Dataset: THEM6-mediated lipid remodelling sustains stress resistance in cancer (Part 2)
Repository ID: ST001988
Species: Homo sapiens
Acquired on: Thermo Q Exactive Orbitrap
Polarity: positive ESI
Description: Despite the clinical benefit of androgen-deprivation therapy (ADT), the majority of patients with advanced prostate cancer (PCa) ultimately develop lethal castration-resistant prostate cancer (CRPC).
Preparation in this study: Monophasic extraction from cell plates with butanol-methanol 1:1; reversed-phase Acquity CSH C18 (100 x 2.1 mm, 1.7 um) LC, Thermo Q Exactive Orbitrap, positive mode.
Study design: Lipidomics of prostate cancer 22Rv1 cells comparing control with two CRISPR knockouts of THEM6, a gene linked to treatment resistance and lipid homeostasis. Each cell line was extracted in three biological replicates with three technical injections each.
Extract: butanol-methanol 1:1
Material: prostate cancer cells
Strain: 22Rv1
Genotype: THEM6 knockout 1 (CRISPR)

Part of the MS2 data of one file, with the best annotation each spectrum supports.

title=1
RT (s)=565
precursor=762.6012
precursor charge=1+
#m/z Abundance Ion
184.0735 100 C5H15NO4P+
Assignment: Likely formula C42H84NO8P ([M+H]+, ion C42H85NO8P+). Estimated probability 1.00.

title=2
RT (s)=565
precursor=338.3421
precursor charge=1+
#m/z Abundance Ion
57.0703 12 C4H9+
69.0702 13 C5H9+
71.0858 11 C5H11+
81.0701 16 C6H9+
83.0858 15 C6H11+
95.0857 14 C7H11+
97.1012 23 C7H13+
109.1015 13 C8H13+
111.1172 15 C8H15+
135.1172 16 C10H15+
149.1323 12 C11H17+
303.3046 26 C22H39+ (loss of H2O + NH3)
321.3155 35 C22H41O+ (loss of NH3)
338.3421 100 C22H44NO+ precursor
Assignment: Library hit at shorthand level: FA 22:1 amide | C22H43NO | [M+H]+.

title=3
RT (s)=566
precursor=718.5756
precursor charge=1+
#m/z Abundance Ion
104.1072 44 C5H14NO+
184.0736 100 C5H15NO4P+
462.9440 5
577.5186 8 C37H69O4+
718.5701 30 C40H81NO7P+ precursor
Assignment: [M+H]+ of PC O-32:1, C40H80NO7P (rule-based lipid annotation). Sum composition; the individual chains are not resolved.

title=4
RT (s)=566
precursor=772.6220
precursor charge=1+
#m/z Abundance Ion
184.0736 100 C5H15NO4P+
Assignment: [M+H]+ of PC O-36:2, C44H86NO7P. Estimated probability 0.99.

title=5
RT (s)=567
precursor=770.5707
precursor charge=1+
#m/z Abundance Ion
184.0736 100 C5H15NO4P+
341.3051 12 C21H41O3+
629.5518 64 C41H73O4+
Assignment: Ion formula C43H81NO8P+; adduct and structure open. Estimated probability 1.00.

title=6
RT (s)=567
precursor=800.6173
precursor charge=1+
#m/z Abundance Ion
184.0736 100 C5H15NO4P+
Assignment: Best ion formula, uncertain: C45H87NO8P+. Likely class: Glycerophospholipids. Estimated probability 0.87.

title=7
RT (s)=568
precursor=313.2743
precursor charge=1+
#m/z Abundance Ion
57.0702 9 C4H9+
69.0701 5 C5H9+
71.0858 16 C5H11+
81.0701 5 C6H9+
83.0857 7 C6H11+
85.1014 7 C6H13+
95.0856 8 C7H11+
109.1008 5 C8H13+
255.7335 5
257.2467 5
313.2740 100 C19H37O3+ precursor
Assignment: Ion formula C19H37O3+; adduct and structure open. Likely class: Glycerolipids. Estimated probability 1.00.

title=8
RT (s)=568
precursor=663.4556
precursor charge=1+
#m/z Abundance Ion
439.2035 16 C26H32O4P+
495.2665 100 C30H40O4P+
551.3291 94 C34H48O4P+
607.3921 52 C38H56O4P+ (loss of C4H8)
663.4507 9 C42H64O4P+ precursor
Assignment: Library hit: Tris(2,4-di-tert-butylphenyl)phosphate; C42H63O4P; [M+H]+; CC(C)(C)c1ccc(OP(=O)(Oc2ccc(C(C)(C)C)cc2C(C)(C)C)Oc2ccc(C(C)(C)C)cc2C(C)(C)C)c(C(C)(C)C)c1. Isomers are not excluded. Class: Organic acids and derivatives > Organic phosphoric acids and derivatives.

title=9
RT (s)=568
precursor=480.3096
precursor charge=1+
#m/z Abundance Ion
284.8863 15
339.2903 100 C21H39O3+
438.9309 5
464.2998 5
Assignment: [M+H]+ of LPE 18:1, C23H46NO7P (rule-based lipid annotation). The chain is known only by its carbons and double bonds.

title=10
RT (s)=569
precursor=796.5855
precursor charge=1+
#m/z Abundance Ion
184.0736 100 C5H15NO4P+
655.5665 23 C43H75O4+
Assignment: Ion formula C45H83NO8P+; adduct and structure open. Likely class: Glycerophospholipids. Estimated probability 0.99.

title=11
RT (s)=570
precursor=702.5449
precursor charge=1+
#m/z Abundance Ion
97.1016 4 C7H13+
109.1014 4 C8H13+
121.1014 9 C9H13+
135.1169 5 C10H15+
311.2585 49 C19H35O3+
339.2895 100 C21H39O3+
364.2607 20 C18H39NO4P+
392.2921 10 C20H43NO4P+
Assignment: Likely formula C39H76NO7P ([M+H]+, ion C39H77NO7P+). Likely class: Glycerophospholipids. Estimated probability 0.97.

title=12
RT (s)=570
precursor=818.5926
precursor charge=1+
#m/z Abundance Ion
184.0738 7
332.0202 4
442.7896 4
633.5814 100 C41H77O4+
688.8376 4
Assignment: phosphatidylserine; PS 38:1; C44H84NO10P; [M+H]+. Only the total of carbons and double bonds is known.

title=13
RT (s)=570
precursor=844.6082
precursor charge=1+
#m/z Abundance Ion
163.0427 5
181.1124 4
370.7104 5
395.2983 5
400.6783 5
659.5981 100 C43H79O4+
746.5023 11
Assignment: Level 3: PS 40:2 | C46H86NO10P | [M+H]+.

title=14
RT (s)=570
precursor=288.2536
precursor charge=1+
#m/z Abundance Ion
88.0758 43 C4H10NO+
106.0865 100 C4H12NO2+
227.2005 19 C14H27O2+ (loss of C2H7NO)
288.2542 26 C16H34NO3+ precursor
Assignment: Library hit: Lauryl diethanolamide; C16H33NO3; [M+H]+; CCCCCCCCCCCC(=O)N(CCO)CCO. Chain isomers are possible.

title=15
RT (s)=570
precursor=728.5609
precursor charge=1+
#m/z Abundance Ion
81.0700 5 C6H9+
95.0858 6 C7H11+
337.2733 4 C21H37O3+
339.2896 100 C21H39O3+
365.3032 5
390.2765 22 C20H41NO4P+
Assignment: Likely formula C41H78NO7P ([M+H]+, ion C41H79NO7P+). Likely class: Glycerophospholipids. Estimated probability 0.94.

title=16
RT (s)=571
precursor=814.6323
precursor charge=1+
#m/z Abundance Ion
184.0736 100 C5H15NO4P+
Assignment: Likely formula C46H88NO8P ([M+H]+, ion C46H89NO8P+). Likely class: Glycerophospholipids. Estimated probability 0.96.

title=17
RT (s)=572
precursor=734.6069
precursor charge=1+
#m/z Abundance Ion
184.0735 100 C5H15NO4P+
Assignment: Level 3: PC O-33:0 | C41H84NO7P | [M+H]+. Only the total of carbons and double bonds is known.

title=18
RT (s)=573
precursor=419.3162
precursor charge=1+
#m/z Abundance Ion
57.0704 37 C4H9+
71.0858 80 C5H11+
85.1012 54 C6H13+
127.1483 4 C9H19+
149.0236 100 C8H5O3+
207.0979 7
224.7817 4
Assignment: The ion is best explained as C26H43O4+.

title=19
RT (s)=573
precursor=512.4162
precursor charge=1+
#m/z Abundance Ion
59.0607 14
89.0598 61 C4H9O2+
133.0862 100 C6H13O3+
138.0553 11
152.8416 8
168.0661 13 C8H10NO3+
177.1129 14 C8H17O4+
186.0759 9 C8H12NO4+
204.0867 11 C8H14NO5+
256.2634 14 C16H34NO+
283.2623 8
317.8195 9
327.2016 74 C14H31O8+
483.1515 10
Assignment: Likely formula C26H54O8 ([M+NH4]+, ion C26H58NO8+). Likely class: Organooxygen compounds. Estimated probability 0.91.
Candidates for C26H54O8 [M+NH4]+, with the chance of each: Dodecylheptaglycol, CCCCCCCCCCCCOCCOCCOCCOCCOCCOCCOCCO: 0.30; CCCCCCCCCCC(C)OCCOCCOCCOCCOCCOCCOCCO (in silico): 0.05; none of these: 0.65

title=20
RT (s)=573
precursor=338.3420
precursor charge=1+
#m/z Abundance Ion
57.0702 10 C4H9+
69.0701 10 C5H9+
81.0699 11 C6H9+
83.0856 22 C6H11+
95.0859 16 C7H11+
97.1014 25 C7H13+
109.1015 17 C8H13+
111.1172 13 C8H15+
114.0914 10 C6H12NO+
135.1169 10 C10H15+
149.1325 14 C11H17+
303.3048 24 C22H39+ (loss of H2O + NH3)
321.3154 35 C22H41O+ (loss of NH3)
338.3420 100 C22H44NO+ precursor
Assignment: FA 22:1 amide, C22H43NO, [M+H]+ (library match). The chain is known only by its carbons and double bonds.

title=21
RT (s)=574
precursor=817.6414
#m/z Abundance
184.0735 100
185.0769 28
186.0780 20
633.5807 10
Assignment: Not annotated.

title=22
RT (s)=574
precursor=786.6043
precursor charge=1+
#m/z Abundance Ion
184.0734 100 C5H15NO4P+
185.0767 6
Assignment: Ion formula C44H85NO8P+; adduct and structure open. Estimated probability 1.00.

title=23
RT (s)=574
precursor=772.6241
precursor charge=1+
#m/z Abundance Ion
184.0735 100 C5H15NO4P+
Assignment: Level 3: PC O-36:2 | C44H86NO7P | [M+H]+. Only the total of carbons and double bonds is known.

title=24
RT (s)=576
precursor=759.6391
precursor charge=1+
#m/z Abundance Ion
184.0735 100 C5H15NO4P+
Assignment: Likely formula C43H87N2O6P ([M+H]+, ion C43H88N2O6P+). Likely class: Sphingolipids. Estimated probability 0.95.

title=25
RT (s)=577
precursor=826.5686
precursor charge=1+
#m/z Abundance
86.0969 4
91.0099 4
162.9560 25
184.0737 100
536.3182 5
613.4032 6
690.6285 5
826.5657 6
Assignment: Not annotated.

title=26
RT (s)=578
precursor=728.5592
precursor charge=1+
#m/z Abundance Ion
59.9020 6
81.0701 12 C6H9+
95.0855 10 C7H11+
263.2360 11
337.2733 100 C21H37O3+
339.2899 63 C21H39O3+
364.2593 10
365.3040 28
390.2757 14 C20H41NO4P+
392.2932 32 C20H43NO4P+
470.5292 8
542.3304 8
Assignment: Ion formula C41H79NO7P+; adduct and structure open. Likely class: Glycerophospholipids. Estimated probability 0.99.

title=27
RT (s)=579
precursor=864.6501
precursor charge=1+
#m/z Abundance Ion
184.0734 100 C5H15NO4P+
Assignment: phosphatidylcholine; PC 42:5; C50H90NO8P; [M+H]+. Sum composition; the individual chains are not resolved.

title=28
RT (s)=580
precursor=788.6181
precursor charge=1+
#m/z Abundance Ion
184.0735 100 C5H15NO4P+
Assignment: [M+H]+ of PC 36:1, C44H86NO8P. Estimated probability 0.97.

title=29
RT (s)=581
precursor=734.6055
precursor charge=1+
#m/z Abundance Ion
184.0735 100 C5H15NO4P+
Assignment: [M+H]+ of PC O-33:0, C41H84NO7P (rule-based lipid annotation).

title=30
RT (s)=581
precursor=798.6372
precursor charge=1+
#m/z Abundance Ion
184.0736 100 C5H15NO4P+
Assignment: [M+H]+ of PC O-38:3, C46H88NO7P (rule-based lipid annotation). Only the total of carbons and double bonds is known.

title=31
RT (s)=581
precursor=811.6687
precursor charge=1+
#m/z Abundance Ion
184.0736 100 C5H15NO4P+
Assignment: Fragments are those of a sphingomyelin. Mass fits SM 42:3;O2, C47H91N2O6P, as [M+H]+. Only the total of carbons and double bonds is known.

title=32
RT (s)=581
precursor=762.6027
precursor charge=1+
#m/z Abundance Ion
184.0736 100 C5H15NO4P+
Assignment: Likely formula C42H84NO8P ([M+H]+, ion C42H85NO8P+). Likely class: Glycerophospholipids. Estimated probability 1.00.

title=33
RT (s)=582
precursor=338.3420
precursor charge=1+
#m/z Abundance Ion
57.0702 10 C4H9+
69.0702 13 C5H9+
71.0859 13 C5H11+
81.0699 11 C6H9+
83.0856 21 C6H11+
95.0856 13 C7H11+
97.1013 24 C7H13+
109.1015 13 C8H13+
111.1171 12 C8H15+
135.1171 10 C10H15+
149.1330 12 C11H17+
303.3052 26 C22H39+ (loss of H2O + NH3)
321.3152 38 C22H41O+ (loss of NH3)
338.3421 100 C22H44NO+ precursor
Assignment: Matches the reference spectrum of FA 22:1 amide: C22H43NO, ion [M+H]+. Compound class: fatty acid amide.
